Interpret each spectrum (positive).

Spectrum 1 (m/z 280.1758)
246.1418	14
245.1385	90	C12H21O5+ (H2O + NH3 lost)
228.1313	14
227.1279	100	C12H19O4+ (2 H2O + NH3 lost)
189.1125	53	C9H17O4+ (C3H9NO2 lost)
171.1017	25	C9H15O3+ (C3H11NO3 lost)
125.0964	51	C8H13O+ (C4H13NO5 lost)
107.0857	9	C8H11+ (C4H15NO6 lost)
97.1013	34	C7H13+ (C5H13NO6 lost)
86.0965	14
Assignment: Composition C12H26NO6+; not identified further. Estimated probability 1.00. Retention 177 s.

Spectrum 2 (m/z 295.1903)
261.1486	63	C16H21O3+ (CH6O lost)
233.1175	83	C14H17O3+ (C3H10O lost)
167.1432	78	C11H19O+ (C6H8O3 lost)
149.1327	100	C11H17+ (C6H10O4 lost)
121.1014	66	C9H13+ (C8H14O4 lost)
109.0650	53	C7H9O+ (C10H18O3 lost)
107.0856	60	C8H11+ (C9H16O4 lost)
95.0856	81	C7H11+
93.0700	63	C7H9+
81.0701	51	C6H9+
Assignment: C17H27O4+; most likely C17H26O4 as [M+H]+. No structure assigned. Estimated probability 0.91. Retention 197 s.
Ranked candidates for C17H26O4 [M+H]+: Phytuberin, CC(=O)OC(C)(C)C1CCC2(C)COC3(C)C=COC23C1 (13%); CC(=O)OC(C)(C)C1CCC2(C)OCC3(C)C=COC32C1 (3%); none of these (84%)

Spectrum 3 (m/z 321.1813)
303.1704	31	C17H23N2O3+ (H2O lost)
275.1754	36	C16H23N2O2+ (CH2O2 lost)
196.0973	25	C10H14NO3+ (C7H11NO lost)
178.0865	51	C10H12NO2+ (C7H13NO2 lost)
168.1021	100	C9H14NO2+ (C8H11NO2 lost)
150.0915	75	C9H12NO+ (C8H13NO3 lost)
136.0760	15	C8H10NO+ (C9H15NO3 lost)
126.0916	42	C7H12NO+ (C10H13NO3 lost)
108.0809	51	C7H10N+
83.0857	18	C6H11+
Assignment: C17H25N2O4+; most likely C17H24N2O4 as [M+H]+. No structure assigned. Estimated probability 0.92. Retention 201 s.

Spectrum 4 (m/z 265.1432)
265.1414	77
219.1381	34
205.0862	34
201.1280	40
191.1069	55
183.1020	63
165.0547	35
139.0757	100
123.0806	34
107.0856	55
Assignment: Unknown. Retention 217 s.

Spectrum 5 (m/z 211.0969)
194.0897	13
193.1227	16
193.0864	100	C11H13O3+ (H2O lost)
165.1276	10
165.0911	46	C10H13O2+ (CH2O2 lost)
151.1120	10
149.0599	78	C9H9O2+ (C2H6O2 lost)
125.0600	23	C7H9O2+ (C4H6O2 lost)
123.0442	38	C7H7O2+ (C4H8O2 lost)
95.0856	16	C7H11+ (C4H4O4 lost)
Assignment: C11H15O4+; most likely C11H14O4 as [M+H]+. No structure assigned. Estimated probability 0.93. Retention 166 s.
Ranked candidates for C11H14O4 [M+H]+: O=C(O)CCCCc1cc(O)cc(O)c1 (23%); 5-34DiHydroxyPhenylValeric acid, O=C(O)CCCCc1ccc(O)c(O)c1 (8%); none of these (69%)

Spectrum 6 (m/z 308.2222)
308.2223	100	C18H30NO3+ (precursor)
291.1959	7	C18H27O3+ (NH3 lost)
290.2117	22	C18H28NO2+ (H2O lost)
275.1279	8
125.0963	5	C8H13O+ (C10H17NO2 lost)
121.1014	6	C9H13+ (C9H17NO3 lost)
109.1015	6	C8H13+ (C10H17NO3 lost)
99.0442	7	C5H7O2+
95.0857	7	C7H11+
81.0701	8	C6H9+
Assignment: Composition C18H30NO3+; not identified further. Estimated probability 0.99. Retention 213 s.

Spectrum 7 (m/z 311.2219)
275.2007	48	C18H27O2+ (2 H2O lost)
211.1696	85	C13H23O2+ (C5H8O2 lost)
193.1592	100	C13H21O+ (C5H10O3 lost)
175.1485	63	C13H19+ (C5H12O4 lost)
156.0769	89
156.0115	85
127.1120	68	C8H15O+ (C10H16O3 lost)
125.0964	44	C8H13O+ (C10H18O3 lost)
107.0857	87	C8H11+
105.0701	48	C8H9+
Assignment: Composition C18H31O4+; not identified further. Estimated probability 0.99. Retention 210 s.

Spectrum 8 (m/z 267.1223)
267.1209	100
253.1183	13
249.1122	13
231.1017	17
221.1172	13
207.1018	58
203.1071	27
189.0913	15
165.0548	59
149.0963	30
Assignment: Not annotated. Retention 197 s.

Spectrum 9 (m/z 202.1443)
156.1384	11	C9H18NO+ (CH2O2 lost)
132.1022	36	C6H14NO2+ (C4H6O lost)
87.0999	6
86.0965	100	C5H12N+ (C5H8O3 lost)
71.0495	10	C4H7O+ (C6H13NO2 lost)
Assignment: C10H20NO3+; most likely C10H19NO3 as [M+H]+. No structure assigned. Likely class: Carboxylic acids and derivatives. Estimated probability 1.00. Retention 187 s.

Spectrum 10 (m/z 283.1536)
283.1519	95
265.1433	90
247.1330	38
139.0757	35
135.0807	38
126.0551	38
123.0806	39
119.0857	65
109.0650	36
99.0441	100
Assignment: Unassigned. Retention 171 s.

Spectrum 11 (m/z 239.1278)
239.1275	37	C13H19O4+ (precursor)
221.1173	38	C13H17O3+ (H2O lost)
203.1070	29	C13H15O2+ (2 H2O lost)
175.1120	20	C12H15O+ (CH2O2 + H2O lost)
123.0807	24	C8H11O+ (C5H8O3 lost)
109.0649	25	C7H9O+ (C6H10O3 lost)
107.0857	20	C8H11+ (C5H8O4 lost)
99.0441	44	C5H7O2+ (C8H12O2 lost)
97.0648	36	C6H9O+ (C7H10O3 lost)
69.0702	100	C5H9+ (C8H10O4 lost)
Assignment: Composition C13H19O4+; not identified further. Estimated probability 0.99. Retention 173 s.

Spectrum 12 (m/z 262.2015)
228.1676	15
227.1642	100	C13H23O3+ (H2O + NH3 lost)
209.1539	69	C13H21O2+ (2 H2O + NH3 lost)
191.1433	22	C13H19O+ (H9NO3 lost)
169.1224	12	C10H17O2+ (C3H11NO2 lost)
151.1119	34	C10H15O+ (C3H13NO3 lost)
127.1119	85	C8H15O+ (C5H13NO3 lost)
123.0806	21	C8H11O+ (C5H17NO3 lost)
109.1013	91	C8H13+ (C5H15NO4 lost)
99.0805	11	C6H11O+ (C7H17NO3 lost)
Assignment: C13H28NO4+; most likely C13H24O4 as [M+NH4]+. No structure assigned. Estimated probability 0.99. Retention 169 s.
Ranked candidates for C13H24O4 [M+NH4]+: CC(=O)CCC(O)C1(C)CCC(C(C)(C)O)O1 (11%); none of these (89%)

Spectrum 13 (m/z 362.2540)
309.2062	74	C18H29O4+ (2 H2O + NH3 lost)
291.1956	100	C18H27O3+ (H9NO3 lost)
273.1851	39	C18H25O2+ (H11NO4 lost)
137.0965	62	C9H13O+
137.0600	51	C8H9O2+
125.0964	47	C8H13O+
109.1014	46	C8H13+
107.0857	52	C8H11+
95.0856	45	C7H11+
81.0701	72	C6H9+
Assignment: Composition C18H36NO6+; not identified further. Estimated probability 1.00. Retention 188 s.

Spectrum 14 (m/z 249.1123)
249.1123	100	C14H17O4+ (precursor)
231.1014	11	C14H15O3+ (H2O lost)
204.0784	10	C12H12O3+•
189.0913	11	C12H13O2+ (C2H4O2 lost)
187.0757	19	C12H11O2+ (C2H6O2 lost)
159.0806	22	C11H11O+ (C3H6O3 lost)
131.0858	13	C10H11+ (C4H6O4 lost)
129.0700	7	C10H9+ (C4H8O4 lost)
119.0858	7	C9H11+ (C5H6O4 lost)
100.0757	8
Assignment: Composition C14H17O4+; not identified further. Estimated probability 1.00. Retention 190 s.

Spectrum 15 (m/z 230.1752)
213.1691	14
212.1648	100	C12H22NO2+ (H2O lost)
195.1382	13	C12H19O2+ (H2O + NH3 lost)
189.1026	52
166.1593	31	C11H20N+ (CH2O2 + H2O lost)
149.1328	31	C11H17+ (CH7NO3 lost)
99.0441	14	C5H7O2+ (C7H17NO lost)
93.0699	13	C7H9+ (C5H15NO3 lost)
81.0701	13	C6H9+ (C6H15NO3 lost)
69.0702	15	C5H9+ (C7H15NO3 lost)
Assignment: C12H24NO3+; most likely C12H23NO3 as [M+H]+. No structure assigned. Likely class: Fatty Acyls. Estimated probability 0.93. Retention 214 s.
Ranked candidates for C12H23NO3 [M+H]+: 12-amino-12-oxododecanoic acid, NC(=O)CCCCCCCCCCC(=O)O (in silico) (21%); none of these (79%)

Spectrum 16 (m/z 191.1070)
191.1069	100	C12H15O2+ (precursor)
173.0964	45	C12H13O+ (H2O lost)
163.1118	88	C11H15O+ (CO lost)
145.1014	47	C11H13+ (CH2O2 lost)
133.1015	30	C10H13+ (C2H2O2 lost)
131.0858	37	C10H11+ (C2H4O2 lost)
128.0195	46
121.1014	22	C9H13+ (C3H2O2 lost)
107.9600	24
105.9631	49
Assignment: Composition C12H15O2+; not identified further. Estimated probability 1.00. Retention 196 s.

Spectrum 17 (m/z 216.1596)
170.1541	8	C10H20NO+ (CH2O2 lost)
132.1022	46	C6H14NO2+ (C5H8O lost)
119.0858	10	C9H11+ (C2H11NO3 lost)
118.0864	5	C5H12NO2+ (C6H10O lost)
86.0965	100	C5H12N+ (C6H10O3 lost)
85.0649	12	C5H9O+ (C6H13NO2 lost)
83.0493	7	C5H7O+ (C6H15NO2 lost)
72.0812	8	C4H10N+ (C7H12O3 lost)
57.0704	14	C4H9+ (C7H13NO3 lost)
Assignment: C11H22NO3+; most likely C11H21NO3 as [M+H]+. No structure assigned. Likely class: Carboxylic acids and derivatives. Estimated probability 0.99. Retention 212 s.

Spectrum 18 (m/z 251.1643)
251.1642	100	C15H23O3+ (precursor)
233.1538	48	C15H21O2+ (H2O lost)
169.1225	92	C10H17O2+ (C5H6O lost)
151.1119	68	C10H15O+ (C5H8O2 lost)
133.1014	88	C10H13+ (C5H10O3 lost)
123.0806	68	C8H11O+ (C7H12O2 lost)
101.0598	62	C5H9O2+ (C10H14O lost)
99.0442	50	C5H7O2+ (C10H16O lost)
93.0699	81	C7H9+ (C8H14O3 lost)
85.0649	48	C5H9O+ (C10H14O2 lost)
Assignment: Composition C15H23O3+; not identified further. Estimated probability 1.00. Retention 178 s.

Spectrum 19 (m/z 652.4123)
177.1123	8	C8H17O4+
133.0862	47	C6H13O3+
90.0631	4
89.0598	100	C4H9O2+
87.0442	15	C4H7O2+
Assignment: Formula C28H58O15, ion [M+NH4]+. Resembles HO-PEG14-OH (OCCOCCOCCOCCOCCOCCOCCOCCOCCOCCOCCOCCOCCOCCO) but not peak for peak; possibly an isomer. Retention 171 s.

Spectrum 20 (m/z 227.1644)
209.1539	51	C13H21O2+ (H2O lost)
191.1433	21	C13H19O+ (2 H2O lost)
151.1119	64	C10H15O+ (C3H8O2 lost)
133.1014	26	C10H13+ (C3H10O3 lost)
127.1120	39	C8H15O+ (C5H8O2 lost)
125.0963	60	C8H13O+ (C5H10O2 lost)
123.0806	53	C8H11O+ (C5H12O2 lost)
109.1013	100	C8H13+ (C5H10O3 lost)
99.0441	28	C5H7O2+ (C8H16O lost)
71.0495	26	C4H7O+ (C9H16O2 lost)
Assignment: Composition C13H23O3+; not identified further. Estimated probability 1.00. Retention 173 s.

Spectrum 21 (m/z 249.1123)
249.1123	100	C14H17O4+ (precursor)
231.1018	7	C14H15O3+ (H2O lost)
204.0785	10	C12H12O3+•
189.0914	9	C12H13O2+ (C2H4O2 lost)
187.0758	18	C12H11O2+ (C2H6O2 lost)
161.0963	7	C11H13O+ (C3H4O3 lost)
159.0806	25	C11H11O+ (C3H6O3 lost)
157.0649	5	C11H9O+ (C3H8O3 lost)
131.0858	13	C10H11+ (C4H6O4 lost)
129.0701	8	C10H9+ (C4H8O4 lost)
Assignment: Composition C14H17O4+; not identified further. Estimated probability 1.00. Retention 169 s.

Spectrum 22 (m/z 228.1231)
191.1070	12
181.1226	17
163.1118	20
153.1276	11	C10H17O+ (CHNO3 lost)
150.0633	9
149.0599	100	C9H9O2+ (C2H9NO2 lost)
111.0806	9	C7H11O+ (C4H7NO3 lost)
111.0443	26	C6H7O2+ (C5H11NO2 lost)
105.0337	23	C7H5O+ (C4H13NO3 lost)
67.0546	8	C5H7+ (C6H11NO4 lost)
Assignment: C11H18NO4+; most likely C11H14O4 as [M+NH4]+. No structure assigned. Likely class: Benzene and substituted derivatives. Estimated probability 0.99. Retention 196 s.
Ranked candidates for C11H14O4 [M+NH4]+: 2-(2-Hydroxyethoxy)ethyl benzoate, O=C(OCCOCCO)c1ccccc1 (44%); none of these (56%)

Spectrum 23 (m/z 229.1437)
229.1437	99	C12H21O4+ (precursor)
175.1120	20	C12H15O+ (3 H2O lost)
165.1276	46	C11H17O+ (CH2O2 + H2O lost)
157.1013	17	C12H13+ (H8O4 lost)
147.1171	100	C11H15+ (CH6O4 lost)
123.1171	19	C9H15+ (C3H6O4 lost)
121.1014	14	C9H13+ (C3H8O4 lost)
119.0858	13	C9H11+ (C3H10O4 lost)
105.0701	16	C8H9+ (C4H12O4 lost)
81.0701	24	C6H9+ (C6H12O4 lost)
Assignment: C12H20O4, [M+H]+: FA 12:2;O2 or an isomer (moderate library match). Class: fatty acid. Retention 220 s.

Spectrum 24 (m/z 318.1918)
283.1541	41	C15H23O5+ (H2O + NH3 lost)
183.1019	22	C10H15O3+ (C5H13NO3 lost)
173.0963	15	C12H13O+ (C3H15NO5 lost)
165.0912	21	C10H13O2+ (C5H15NO4 lost)
137.0965	10	C9H13O+ (C6H15NO5 lost)
133.0651	38	C9H9O+ (C6H19NO5 lost)
101.0598	10	C5H9O2+
99.0441	100	C5H7O2+
86.0965	11
71.0495	21	C4H7O+
Assignment: C15H28NO6+; most likely C15H24O6 as [M+NH4]+. No structure assigned. Estimated probability 0.91. Retention 181 s.

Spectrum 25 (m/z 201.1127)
201.1126	52	C10H17O4+ (precursor)
165.0912	12	C10H13O2+ (2 H2O lost)
138.0998	12
137.0965	100	C9H13O+ (CH2O2 + H2O lost)
119.0858	98	C9H11+ (CH6O4 lost)
109.1014	17	C8H13+ (C2H4O4 lost)
101.0235	17	C4H5O3+ (C6H12O lost)
95.0856	20	C7H11+ (C3H6O4 lost)
93.0700	12	C7H9+ (C3H8O4 lost)
91.0543	14	C7H7+ (C3H10O4 lost)
Assignment: Composition C10H17O4+; not identified further. Estimated probability 1.00. Retention 175 s.

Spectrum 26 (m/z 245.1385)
227.1279	73	C12H19O4+ (H2O lost)
209.1175	36	C12H17O3+ (2 H2O lost)
191.1070	100	C12H15O2+ (3 H2O lost)
181.1226	93	C11H17O2+ (CH2O2 + H2O lost)
163.1118	80	C11H15O+ (CH6O4 lost)
153.1276	25	C10H17O+ (C2H4O4 lost)
143.1069	65	C8H15O2+ (C4H6O3 lost)
135.1171	25	C10H15+ (C2H6O5 lost)
125.0964	27	C8H13O+ (C4H8O4 lost)
111.0442	72	C6H7O2+ (C6H14O3 lost)
Assignment: C12H21O5+; most likely C12H20O5 as [M+H]+. No structure assigned. Estimated probability 0.95. Retention 196 s.
Ranked candidates for C12H20O5 [M+H]+: 4-Oxododecanedioic acid, O=C(O)CCCCCCCC(=O)CCC(=O)O (18%); none of these (82%)

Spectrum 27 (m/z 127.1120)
110.1047	9
109.1014	100	C8H13+ (H2O lost)
108.0445	6
100.0244	4
84.9599	9
82.0653	7
81.0700	9	C6H9+ (C2H6O lost)
71.0494	11	C4H7O+ (C4H8 lost)
69.0702	39	C5H9+ (C3H6O lost)
67.0546	27	C5H7+ (C3H8O lost)
Assignment: Composition C8H15O+; not identified further. Estimated probability 1.00. Retention 172 s.
Ranked candidates for C8H14O [M+H]+: sulcatone, CC(=O)CCC=C(C)C (17%); 5-Octen-2-one, CCC=CCCC(C)=O (5%); 5-Methyl-5-hepten-2-one, CC=C(C)CCC(C)=O (5%); none of these (73%)

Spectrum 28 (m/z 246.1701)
231.1228	10
212.1365	14
211.1332	100	C12H19O3+ (H2O + NH3 lost)
193.1228	42	C12H17O2+ (2 H2O + NH3 lost)
165.1276	11	C11H17O+ (CH7NO3 lost)
147.1172	7	C11H15+ (CH9NO4 lost)
125.0599	21	C7H9O2+ (C5H15NO2 lost)
123.0806	10	C8H11O+ (C4H13NO3 lost)
95.0856	19	C7H11+ (C5H13NO4 lost)
86.0965	10
Assignment: C12H24NO4+; most likely C12H20O4 as [M+NH4]+. No structure assigned. Estimated probability 0.92. Retention 167 s.

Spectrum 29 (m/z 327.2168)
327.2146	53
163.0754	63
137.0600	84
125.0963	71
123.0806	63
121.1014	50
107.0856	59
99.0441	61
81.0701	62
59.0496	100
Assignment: Unknown. Retention 189 s.

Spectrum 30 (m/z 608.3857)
177.1125	10	C8H17O4+
133.0862	53	C6H13O3+
90.0631	4
89.0598	100	C4H9O2+
87.0442	13	C4H7O2+
Assignment: Tentative: HO-PEG13-OH (C26H54O14, [M+NH4]+), O(CCOCCOCCOCCOCCO)CCOCCOCCOCCOCCOCCOCCOCCO, or a close isomer. Retention 168 s.

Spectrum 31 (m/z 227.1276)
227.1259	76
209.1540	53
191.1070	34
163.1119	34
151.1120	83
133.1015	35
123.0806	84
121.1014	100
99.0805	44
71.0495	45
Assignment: Unassigned. Retention 165 s.

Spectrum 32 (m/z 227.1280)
227.1279	86	C12H19O4+ (precursor)
181.1226	16	C11H17O2+ (CH2O2 lost)
163.1118	100	C11H15O+ (CH2O2 + H2O lost)
145.1014	34	C11H13+ (CH6O4 lost)
135.1171	66	C10H15+ (C2H4O4 lost)
121.1014	15	C9H13+ (C3H6O4 lost)
107.0857	21	C8H11+ (C4H8O4 lost)
95.0856	32	C7H11+ (C5H8O4 lost)
93.0700	21	C7H9+ (C5H10O4 lost)
81.0701	13	C6H9+ (C6H10O4 lost)
Assignment: C12H19O4+; most likely C12H18O4 as [M+H]+. No structure assigned. Estimated probability 0.92. Retention 213 s.

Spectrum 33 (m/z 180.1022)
180.1022	100	C10H14NO2+ (precursor)
163.1482	8
163.0947	8
162.0914	80	C10H12NO+ (H2O lost)
135.1000	10
134.0967	99	C9H12N+ (CH2O2 lost)
120.0810	8	C8H10N+ (C2H4O2 lost)
112.9670	6
111.9685	19
99.0441	24	C5H7O2+ (C5H7N lost)
Assignment: Composition C10H14NO2+; not identified further. Possibly formed in the source. Estimated probability 1.00. Retention 199 s.

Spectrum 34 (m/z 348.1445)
313.1071	10	C18H17O5+ (H2O + NH3 lost)
296.1000	20
295.0966	100	C18H15O4+ (2 H2O + NH3 lost)
268.1050	5
267.1017	28	C17H15O3+ (CH7NO3 lost)
249.0912	11	C17H13O2+ (CH9NO4 lost)
221.0961	5	C16H13O+ (C2H9NO5 lost)
99.0442	5	C5H7O2+
Assignment: C18H22NO6+; most likely C18H18O6 as [M+NH4]+. No structure assigned. Estimated probability 0.98. Retention 192 s.
Ranked candidates for C18H18O6 [M+NH4]+: O=C(O)CCc1ccc(O)c(-c2cc(CCC(=O)O)ccc2O)c1 (21%); 2,2-bis(3-hydroxyphenyl)hexanedioic acid, O=C(O)CCCC(C(=O)O)(c1cccc(O)c1)c1cccc(O)c1 (5%); none of these (74%)

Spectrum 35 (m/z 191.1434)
191.1433	93	C13H19O+ (precursor)
173.1328	49	C13H17+ (H2O lost)
135.0807	54	C9H11O+ (C4H8 lost)
133.1015	100	C10H13+ (C3H6O lost)
131.0858	36	C10H11+ (C3H8O lost)
128.0194	42
119.0858	30	C9H11+ (C4H8O lost)
109.1014	32	C8H13+ (C5H6O lost)
105.9631	60
105.0700	32	C8H9+ (C5H10O lost)
Assignment: Composition C13H19O+; not identified further. Estimated probability 0.98. Retention 172 s.

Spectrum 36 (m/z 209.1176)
163.1118	89	C11H15O+ (CH2O2 lost)
145.1014	68	C11H13+ (CH2O2 + H2O lost)
135.1171	100	C10H15+ (C2H2O3 lost)
121.1014	27	C9H13+ (C3H4O3 lost)
107.0857	64	C8H11+ (C4H6O3 lost)
95.0856	93	C7H11+ (C5H6O3 lost)
93.0700	76	C7H9+ (C5H8O3 lost)
81.0701	37	C6H9+ (C6H8O3 lost)
79.0545	44	C6H7+ (C6H10O3 lost)
67.0546	24	C5H7+ (C7H10O3 lost)
Assignment: Composition C12H17O3+; not identified further. Estimated probability 1.00. Retention 214 s.

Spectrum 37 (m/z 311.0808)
311.0810	100	C12H15N4O4S+ (precursor)
245.1034	19	C12H13N4O2+ (H2O2S lost)
218.0231	11	C6H8N3O4S+ (C6H7N lost)
157.0801	6
157.0150	5
156.0769	72	C6H10N3O2+ (C6H5NO2S lost)
156.0115	63	C6H6NO2S+ (C6H9N3O2 lost)
155.0691	5
108.0445	35	C6H6NO+
92.0495	20	C6H6N+
Assignment: Level 2: Sulfadimethoxine | C12H14N4O4S | [M+H]+ | COc1cc(NS(=O)(=O)c2ccc(N)cc2)nc(OC)n1 Alternative with the same formula: Sulfadoxine (COc1ncnc(NS(=O)(=O)c2ccc(N)cc2)c1OC). (Benzene and substituted derivatives). Retention 206 s.

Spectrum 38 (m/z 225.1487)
207.1383	100	C13H19O2+ (H2O lost)
165.0548	19
149.0964	25	C10H13O+ (C3H8O2 lost)
137.0964	29	C9H13O+ (C4H8O2 lost)
123.0807	18	C8H11O+ (C5H10O2 lost)
121.0651	17	C8H9O+ (C5H12O2 lost)
107.0857	19	C8H11+ (C5H10O3 lost)
99.0441	40	C5H7O2+ (C8H14O lost)
93.0699	34	C7H9+ (C6H12O3 lost)
71.0495	21	C4H7O+ (C9H14O2 lost)
Assignment: C13H21O3+; most likely C13H20O3 as [M+H]+. No structure assigned. Estimated probability 0.88. Retention 180 s.

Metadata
Species: Homo sapiens
MS platform: Q Exactive
Study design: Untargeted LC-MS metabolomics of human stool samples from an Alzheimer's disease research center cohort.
Material: stool
Project: U19 Stanford ADRC Samples
